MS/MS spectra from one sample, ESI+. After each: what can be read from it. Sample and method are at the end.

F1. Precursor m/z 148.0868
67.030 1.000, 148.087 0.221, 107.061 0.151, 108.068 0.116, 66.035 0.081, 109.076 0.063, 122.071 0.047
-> Ion formula C8H10N3+; adduct and structure open. Estimated probability 1.00. Eluted at 8.0 min.
Fragment ions: 148.087: C8H10N3+ precursor; 122.071: C6H8N3+ (loss of C2H2); 109.076: C6H9N2+ (loss of C2HN); 108.068: C6H8N2+•; 107.061: C6H7N2+ (loss of C2H3N); 67.030: C3H3N2+ (loss of C5H7N); 66.035: C4H4N+ (loss of C4H6N2)
Chance of each structure for C8H9N3 [M+H]+: 5,7-dimethylimidazo[1,2-a]pyrimidine, Cc1cc(C)n2ccnc2n1, p=0.19; other, p=0.81

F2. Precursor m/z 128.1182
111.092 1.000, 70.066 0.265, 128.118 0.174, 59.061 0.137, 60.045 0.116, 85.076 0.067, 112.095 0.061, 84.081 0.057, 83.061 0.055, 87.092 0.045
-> Ion formula C6H14N3+; adduct and structure open. Estimated probability 1.00. Eluted at 8.1 min.
Fragment ions: 128.118: C6H14N3+ precursor; 111.092: C6H11N2+ (loss of NH3); 87.092: C4H11N2+ (loss of C2H3N); 85.076: C4H9N2+ (loss of C2H5N); 84.081: C5H10N+ (loss of CH4N2); 83.061: C4H7N2+ (loss of C2H7N); 70.066: C4H8N+ (loss of C2H6N2); 59.061: C2H7N2+ (loss of C4H7N)
Chance of each structure for C6H13N3 [M+H]+: 2-(2-methyl-4,5-dihydroimidazol-1-yl)ethanamine, CC1=NCCN1CCN, p=0.10; other, p=0.90

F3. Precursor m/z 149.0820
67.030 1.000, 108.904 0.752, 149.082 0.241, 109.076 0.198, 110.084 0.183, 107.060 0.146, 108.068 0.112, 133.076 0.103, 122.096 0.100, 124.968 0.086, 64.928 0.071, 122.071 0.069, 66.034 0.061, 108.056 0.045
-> Ion formula C7H9N4+; adduct and structure open. Estimated probability 0.97. Eluted at 8.2 min.
Fragment ions: 149.082: C7H9N4+ precursor; 122.071: C6H8N3+ (loss of HCN); 109.076: C6H9N2+ (loss of CN2); 108.068: C6H8N2+•; 108.056: C5H6N3+ (loss of C2H3N); 107.060: C6H7N2+ (loss of CH2N2); 67.030: C3H3N2+ (loss of C4H6N2); 66.034: C4H4N+ (loss of C3H5N3)
Chance of each structure for C7H8N4 [M+H]+: (2,6-dimethylpyrimidin-4-yl)cyanamide, Cc1cc(NC#N)nc(C)n1, p=0.16; Cc1nc(C)nc(CC#N)n1 (in silico), p=0.05; other, p=0.79

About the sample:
Mass spectrometer: Q Exactive
Study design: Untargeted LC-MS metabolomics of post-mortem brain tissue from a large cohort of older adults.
Run type: blank
Title: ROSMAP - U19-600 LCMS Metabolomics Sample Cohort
Tags: brain
MassIVE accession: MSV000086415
